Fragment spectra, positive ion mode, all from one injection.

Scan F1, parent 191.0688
77.038 28 C6H5+ loss of C5H6O3
78.045 9 C6H6+•
91.054 46 C7H7+ loss of C4H4O3
101.038 11 C8H5+ loss of C3H6O3
102.046 50 C8H6+•
105.044 10
107.048 10 C7H7O+ loss of C4H4O2
115.054 77 C9H7+ loss of C2H4O3
116.061 14 C9H8+•
117.069 13 C9H9+ loss of C2H2O3
119.049 9 C8H7O+ loss of C3H4O2
121.028 10 C7H5O2+ loss of C4H6O
121.065 12 C8H9O+ loss of C3H2O2
126.046 14 C10H6+•
129.042 11
130.041 11 C9H6O+•
131.050 11 C9H7O+ loss of C2H4O2
144.056 23 C10H8O+•
145.065 52 C10H9O+ loss of CH2O2
146.068 9
147.044 71 C9H7O2+ loss of C2H4O
155.058 11
161.060 12 C10H9O2+ loss of CH2O
163.075 15 C10H11O2+ loss of CO
173.060 25 C11H9O2+ loss of H2O
175.037 10 C10H7O3+ loss of CH4
176.046 90 C10H8O3+•
191.070 100 C11H11O3+ precursor
What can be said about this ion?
The ion is C11H11O3+. Confidence 1.00. Retention time: 2.5 min.

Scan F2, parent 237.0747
57.044 4
69.035 4
71.012 4
77.039 4
79.057 11
81.033 6 C5H5O+ loss of C7H8O4
85.027 4
89.039 4 C7H5+ loss of C5H8O5
91.024 3
91.054 5 C7H7+ loss of C5H6O5
95.049 3
105.044 5
107.012 7
107.047 17
109.028 6 C6H5O2+ loss of C6H8O3
121.064 3
131.050 3
131.084 4
137.024 16 C7H5O3+ loss of C5H8O2
138.029 3
148.051 3
149.056 5
159.079 4
163.039 26 C9H7O3+ loss of C3H6O2
177.054 100 C10H9O3+ loss of C2H4O2
178.057 18
181.087 3
197.129 4
Identity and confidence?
C12H13O5+; most likely C12H12O5 as [M+H]+. No structure assigned. Confidence 0.95. Retention time: 2.8 min.

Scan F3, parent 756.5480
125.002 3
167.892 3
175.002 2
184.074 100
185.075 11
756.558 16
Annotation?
Fragments are those of a phosphatidylcholine. Mass fits PC 34:3, C42H78NO8P, as [M+H]+. Retention time: 15.7 min.

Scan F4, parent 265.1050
77.038 5 C6H5+ loss of C8H12O5
81.034 3
91.053 2
103.055 2
107.049 10 C7H7O+ loss of C7H10O4
109.029 3
121.029 2
131.049 3
135.044 4
137.022 30 C7H5O3+ loss of C7H12O2
138.026 5
163.038 24 C9H7O3+ loss of C5H10O2
164.043 4
177.054 100 C10H9O3+ loss of C4H8O2
178.057 11
187.039 2
205.049 18 C11H9O4+ loss of C3H8O
206.053 3
223.060 5 C11H11O5+ loss of C3H6
Which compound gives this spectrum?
C14H17O5+; most likely C14H16O5 as [M+H]+. No structure assigned. Confidence 0.98. Retention time: 3.1 min.

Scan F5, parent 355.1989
55.053 9 C4H7+
86.096 100 C5H12N+
91.054 28 C7H7+
91.076 14 C4H11O2+
95.085 7 C7H11+
109.101 8 C8H13+
151.153 6
153.056 9
158.962 8
204.918 7
222.095 6
262.837 8
264.142 5
265.146 7
275.906 12
355.201 13 C21H27N2O3+ precursor
What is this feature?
The ion is C21H27N2O3+. Confidence 0.95. Retention time: 8.8 min.

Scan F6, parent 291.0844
55.018 3 C3H3O+
68.997 4 C3HO2+
77.038 2
79.053 2
91.054 5 C7H7+
95.049 5 C6H7O+ loss of C9H8O5
105.033 3 C7H5O+ loss of C8H10O5
111.045 3
115.054 6 C9H7+ loss of C6H8O6
119.050 7
121.028 2
123.043 75 C7H7O2+ loss of C8H8O4
124.047 7
127.039 2 C6H7O3+ loss of C9H8O3
137.058 3 C8H9O2+ loss of C7H6O4
139.038 100 C7H7O3+ loss of C8H8O3
140.041 6
143.049 3 C10H7O+ loss of C5H8O5
147.044 17 C9H7O2+ loss of C6H8O4
148.048 4
161.059 3 C10H9O2+ loss of C5H6O4
165.054 11 C9H9O3+ loss of C6H6O3
169.048 3 C8H9O4+ loss of C7H6O2
179.071 2 C10H11O3+ loss of C5H4O3
207.064 15 C11H11O4+ loss of C4H4O2
208.067 4
Best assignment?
Neutral formula C15H14O6 ([M+H]+); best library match epicatechin, SMILES Oc1cc(O)c2c(c1)OC(c1ccc(O)c(O)c1)C(O)C2. Ambiguous: 3`,4,4`,5,7-Pentahydroxyflavan (Oc1cc(O)c2c(c1)OC(c1ccc(O)c(O)c1)CC2O) fits too. Retention time: 2.4 min.

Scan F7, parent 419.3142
57.070 18 C4H9+
58.073 4
71.086 25 C5H11+
83.085 3
85.101 17 C6H13+
86.103 4
104.892 4
121.028 4
127.148 7 C9H19+
128.156 3
149.023 100 C8H5O3+
150.025 6
151.038 3
153.055 3
161.120 3
167.032 3
169.907 2
216.922 2
231.217 2
237.160 3
241.006 2
266.907 2
289.182 3
334.084 3
400.331 2
What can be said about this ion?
C26H43O4+ fits the precursor and fragments; [M+H]+ of C26H42O4. Structure not assigned. Retention time: 14.9 min.

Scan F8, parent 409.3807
45.033 12
57.070 14 C4H9+
67.053 12 C5H7+
69.070 17 C5H9+
81.070 45 C6H9+
93.070 15 C7H9+
95.085 100 C7H11+
107.084 49 C8H11+
109.102 66
119.086 18 C9H11+
121.101 27 C9H13+
123.116 43 C9H15+
135.117 49 C10H15+
137.133 50 C10H17+
139.149 12
140.084 12
149.132 31 C11H17+
151.147 16 C11H19+
161.134 18
163.147 48 C12H19+
191.180 25 C14H23+
195.119 17
203.179 13 C15H23+
217.199 16
219.212 13
229.118 13
325.287 16 C24H37+ loss of C6H12
409.382 26 C30H49+ precursor
Which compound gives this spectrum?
The ion is C30H49+. Confidence 0.98. Retention time: 16.4 min.

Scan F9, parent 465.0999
59.061 8
61.028 6 C2H5O2+
81.071 8 C6H9+
85.028 13 C4H5O2+
94.027 7
97.030 12
101.062 10
109.027 6 C6H5O2+
111.012 7
121.027 6
123.044 13 C7H7O2+
124.047 6
139.037 7
145.049 7 C6H9O4+
151.039 13 C8H7O3+
156.144 7
165.015 7
177.057 8
287.053 17 C15H11O6+ loss of C6H10O6
288.059 15
302.049 7
302.842 9
303.050 100 C15H11O7+ loss of C6H10O5
303.084 7 C16H15O6+ loss of C5H6O6
304.053 31
325.055 6 C14H13O9+ loss of C7H8O3
447.082 6
465.105 8 C21H21O12+ precursor
Which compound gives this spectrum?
The ion is C21H21O12+. Confidence 1.00. Retention time: 2.5 min.

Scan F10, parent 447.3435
55.054 7 C4H7+
57.070 9 C4H9+
69.070 12 C5H9+
81.069 7 C6H9+
83.085 13 C6H11+
95.085 8 C7H11+
97.101 16 C7H13+
109.101 5 C8H13+
111.118 6 C8H15+
125.132 6 C9H17+
137.059 16 C8H9O2+
151.075 27 C9H11O2+
165.055 13 C9H9O3+
165.091 11 C10H13O2+
167.070 100 C9H11O3+
168.076 4
179.071 5 C10H11O3+
181.085 4 C10H13O3+
189.090 6 C12H13O2+
191.071 10 C11H11O3+
192.077 5
193.085 7 C11H13O3+
205.088 8
205.123 5 C13H17O2+
207.100 8 C12H15O3+
217.123 5
429.339 6
447.345 20 C28H47O4+ precursor
Which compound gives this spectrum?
The ion is C28H47O4+. Confidence 0.91. Retention time: 11.4 min.

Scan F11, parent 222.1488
67.052 13
86.060 9 C4H8NO+ loss of C9H12O
86.094 9
87.100 9
91.054 100 C7H7+ loss of C6H13NO2
119.033 9
127.111 8 C8H15O+ loss of C5H5NO
129.100 7
130.019 7
133.100 9 C10H13+ loss of C3H7NO2
135.094 9
167.110 7
189.016 7
193.103 7
204.143 11
Which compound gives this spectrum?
The ion is C13H20NO2+. Confidence 0.93. Retention time: 13.7 min.

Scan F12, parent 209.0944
58.973 19
69.072 10
72.045 100 C3H6NO+ loss of C4H11NO2S
78.984 37 CH3O2S+ loss of C6H14N2O
79.983 11
96.995 20 CH5O3S+ loss of C6H12N2
104.013 15
109.109 9
115.007 28
120.048 27 C4H10NOS+ loss of C3H7NO2
124.121 14
138.063 11
146.062 12
155.081 12 C7H11N2O2+ loss of H6OS
162.138 10
163.973 6
173.071 10
181.100 12 C6H17N2O2S+ loss of CO
192.070 26 C7H14NO3S+ loss of NH3
What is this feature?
C7H17N2O3S+; most likely C7H16N2O3S as [M+H]+. No structure assigned. Confidence 0.91. Retention time: 2.7 min.

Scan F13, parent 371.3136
55.053 12 C4H7+
57.070 38 C4H9+
71.085 18 C5H11+
81.071 9
83.049 28 C5H7O+
83.071 6
86.110 9
89.061 6
91.052 15
91.067 10
92.058 6
97.115 8
101.060 50 C5H9O2+
103.075 11
111.044 51 C6H7O2+
113.019 10
113.132 17
129.054 100 C6H9O3+
140.077 7
147.065 65 C6H11O4+
151.075 10
177.164 8
219.988 6
241.183 5
295.284 6
331.306 5
352.357 6
369.435 7
What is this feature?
Formula C22H42O4, ion [M+H]+. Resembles Di(2-ethylhexyl) adipate (CCCCC(CC)COC(=O)CCCCC(=O)OCC(CC)CCCC) but not peak for peak; possibly an isomer. Retention time: 14.7 min.

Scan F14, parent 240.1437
45.034 20 C2H5O+ loss of C7H17NO5
53.039 9 C4H5+ loss of C5H17NO6
55.018 9 C3H3O+ loss of C6H19NO5
56.050 11
58.065 8
61.029 8 C2H5O2+ loss of C7H17NO4
65.039 9 C5H5+ loss of C4H17NO6
69.033 33 C4H5O+ loss of C5H17NO5
71.049 9 C4H7O+ loss of C5H15NO5
73.029 18 C3H5O2+ loss of C6H17NO4
81.073 7
83.012 15 C4H3O2+ loss of C5H19NO4
85.028 100 C4H5O2+ loss of C5H17NO4
86.031 18
87.044 16 C4H7O2+ loss of C5H15NO4
91.048 9
97.029 29 C5H5O2+ loss of C4H17NO4
99.043 20 C5H7O2+ loss of C4H15NO4
105.044 7
109.031 14
112.072 8
112.967 6
115.040 8 C5H7O3+ loss of C4H15NO3
127.038 47 C6H7O3+ loss of C3H15NO3
133.084 6 C6H13O3+ loss of C3H9NO3
145.051 45
146.052 7
163.058 8 C6H11O5+ loss of C3H11NO
What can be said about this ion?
C9H22NO6+; most likely C9H18O6 as [M+NH4]+. No structure assigned. Confidence 0.94. Retention time: 2.5 min.
Candidates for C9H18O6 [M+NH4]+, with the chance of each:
- 2-(hydroxymethyl)-6-propan-2-yloxyoxane-3,4,5-triol, CC(C)OC1OC(CO)C(O)C(O)C1O, p=33%
- 2-(hydroxymethyl)-6-propoxyoxane-3,4,5-triol, CCCOC1OC(CO)C(O)C(O)C1O, p=22%
- other, p=45%

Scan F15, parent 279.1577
51.039 10
55.064 13
57.070 13 C4H9+
77.039 12 C6H5+
81.069 9 C6H9+ loss of C10H14O4
93.071 12 C7H9+ loss of C9H14O4
105.048 8
117.054 9 C5H9O3+ loss of C11H14O
121.038 8
121.102 10
123.081 10 C8H11O+ loss of C8H12O3
125.097 12 C8H13O+ loss of C8H10O3
128.065 9
133.021 6
139.002 7
140.073 9
147.046 11
149.023 100 C8H5O3+ loss of C8H18O
150.025 8
167.034 9 C8H7O4+ loss of C8H16
183.035 6
201.052 9
214.043 9
225.039 8
245.115 8 C15H17O3+ loss of CH6O
273.225 10
Annotation?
C16H23O4+; most likely C16H22O4 as [M+H]+. No structure assigned. Class: Benzene and substituted derivatives. Confidence 0.93. Retention time: 14.5 min.
Candidates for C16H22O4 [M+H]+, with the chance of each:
- Octyl hydrogen phthalate, CCCCCCCCOC(=O)c1ccccc1C(=O)O, p=10%
- Dibutyl phthalate, CCCCOC(=O)c1ccccc1C(=O)OCCCC, p=5%
- Diisobutyl phthalate, CC(C)COC(=O)c1ccccc1C(=O)OCC(C)C, p=4%
- 1-O-butyl 2-O-tert-butyl benzene-1,2-dicarboxylate, CCCCOC(=O)c1ccccc1C(=O)OC(C)(C)C, p=3%
- other, p=78%

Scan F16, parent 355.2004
55.054 7 C4H7+
57.035 7
61.011 13
62.068 7
84.079 19
86.096 100 C5H12N+
90.978 7
91.054 49 C7H7+
93.035 8
107.071 8 C4H11O3+
109.099 8
117.007 7
125.129 6
133.087 5
151.062 7
152.152 10
161.020 5
172.084 6
178.091 6
182.990 7
190.027 6
218.922 5
247.179 8 C15H23N2O+ loss of C6H4O2
253.124 6
263.129 8
285.217 6
353.262 5
355.198 8 C21H27N2O3+ precursor
What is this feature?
The ion is C21H27N2O3+. Confidence 0.92. Retention time: 13.3 min.

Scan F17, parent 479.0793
50.044 3
71.013 3 C3H3O2+
73.028 9 C3H5O2+
85.028 12 C4H5O2+
87.044 3
113.025 5
131.032 3
141.018 3 C6H5O4+
148.180 3
159.028 2 C6H7O5+
165.807 3
189.132 2
285.041 3
303.050 100 C15H11O7+ loss of C6H8O6
303.100 2
303.123 3
304.052 12
305.058 3
317.089 2
317.141 3
318.097 2
What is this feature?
Level 3: C21H18O13 | [M+H]+ | Quercetin-3-O-glucuronide or isomer | O=C(O)C1OC(Oc2c(-c3ccc(O)c(O)c3)oc3cc(O)cc(O)c3c2=O)C(O)C(O)C1O. Retention time: 2.6 min.

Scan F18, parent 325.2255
61.017 11
86.096 100 C5H12N+
87.099 11
91.055 40 C7H7+
98.986 8
116.995 10
142.934 11
145.104 11
157.122 13
165.089 9
173.133 9 C13H17+ loss of C8H12N2O
183.934 10
227.053 9
233.161 7
235.163 7
Which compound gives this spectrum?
The ion is C21H29N2O+. Confidence 0.99. Retention time: 8.8 min.

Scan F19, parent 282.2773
55.054 69 C4H7+
57.070 100 C4H9+
58.074 13
69.070 72 C5H9+
71.085 43 C5H11+
81.070 40 C6H9+
83.086 46 C6H11+ loss of C12H25NO
85.100 16 C6H13+ loss of C12H23NO
93.069 15 C7H9+ loss of C11H27NO
95.087 37
97.065 17 C6H9O+ loss of C12H27N
97.101 65 C7H13+ loss of C11H23NO
100.077 25 C5H10NO+ loss of C13H26
107.086 18 C8H11+ loss of C10H25NO
109.101 24 C8H13+ loss of C10H23NO
111.117 31 C8H15+ loss of C10H21NO
114.091 36 C6H12NO+ loss of C12H24
121.101 29 C9H13+ loss of C9H23NO
123.116 22 C9H15+ loss of C9H21NO
125.132 11 C9H17+ loss of C9H19NO
135.116 26 C10H15+ loss of C8H21NO
139.112 12 C9H15O+ loss of C9H21N
142.121 31
149.132 13 C11H17+ loss of C7H19NO
151.148 15 C11H19+ loss of C7H17NO
154.128 13
247.244 20
282.280 14 C18H36NO+ precursor
What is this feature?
C18H36NO+; most likely C18H35NO as [M+H]+. No structure assigned. Class: Fatty Acyls. Confidence 0.84. Retention time: 12.4 min.

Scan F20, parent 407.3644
55.054 12 C4H7+
69.071 23
81.070 28 C6H9+
91.053 18
93.069 16 C7H9+
95.085 41 C7H11+
107.085 44 C8H11+
109.101 65 C8H13+
119.084 50 C9H11+
121.101 62 C9H13+
131.086 15
133.103 15
135.117 34 C10H15+
137.131 17 C10H17+
147.116 33 C11H15+
159.117 26 C12H15+
161.133 11 C12H17+
173.131 20 C13H17+
175.147 14 C13H19+
187.149 13 C14H19+
189.163 48 C14H21+
191.178 16 C14H23+
203.178 22 C15H23+
215.178 16 C16H23+ loss of C14H24
283.240 22 C21H31+ loss of C9H16
297.256 12 C22H33+ loss of C8H14
337.297 12
407.366 100 C30H47+ precursor
What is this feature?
The ion is C30H47+. Confidence 0.93. Retention time: 16.7 min.

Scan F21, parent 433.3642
105.069 4
111.126 6
123.080 11 C8H11O+
151.075 100 C9H11O2+
152.078 14
177.090 6 C11H13O2+
177.114 6
191.107 9 C12H15O2+
205.121 8 C13H17O2+
206.034 4
217.212 5
222.905 4
234.122 4
244.124 4
265.163 4
303.268 3
415.324 4
431.198 4
Which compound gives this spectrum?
C28H49O3+; most likely C28H48O3 as [M+H]+. No structure assigned. Confidence 0.93. Retention time: 13.1 min.
Candidates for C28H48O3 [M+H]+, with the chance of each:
- 13'-Hydroxy-gamma-tocopherol, Cc1c(O)cc2c(c1C)OC(C)(CCCC(C)CCCC(C)CCCC(C)CO)CC2, p=30%
- Cc1cc(O)c(C)c2c1OC(C)(CCCC(C)CCCC(C)CCCC(C)CO)CC2 (in silico), p=4%
- other, p=66%

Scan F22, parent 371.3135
55.054 14 C4H7+
56.060 3
57.071 25 C4H9+
58.073 7
59.049 5
71.028 4
71.085 42 C5H11+
77.038 3
78.059 6
83.047 9
87.101 4
94.982 3
100.040 5
101.060 58 C5H9O2+
111.044 49 C6H7O2+
113.131 9
120.997 3
129.055 100 C6H9O3+
129.093 3
130.058 7
130.086 7
131.057 4
133.049 3
147.065 72 C6H11O4+
148.067 11
166.050 4
243.190 4
278.244 4
What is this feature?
Tentative: Di(2-ethylhexyl) adipate (C22H42O4, [M+H]+), CCCCC(CC)COC(=O)CCCCC(=O)OCC(CC)CCCC, or a close isomer. Retention time: 14.2 min.

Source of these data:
Species: Nepenthes x ventrata
MS platform: Bruker Daltonics maXis series
Study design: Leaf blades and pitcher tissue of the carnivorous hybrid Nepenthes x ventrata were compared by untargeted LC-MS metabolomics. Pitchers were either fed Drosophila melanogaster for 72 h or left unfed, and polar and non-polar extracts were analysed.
Run details: treatment: fed Drosophila melanogaster; extract: non-polar (MTBE); method: diluted 1:10 injection, positive mode; material: leaf blade; time: 72 h
Project: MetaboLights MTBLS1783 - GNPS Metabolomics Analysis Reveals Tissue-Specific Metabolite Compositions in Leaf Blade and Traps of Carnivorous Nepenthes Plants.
Tags: GNPS Metabolomics MetaboLights
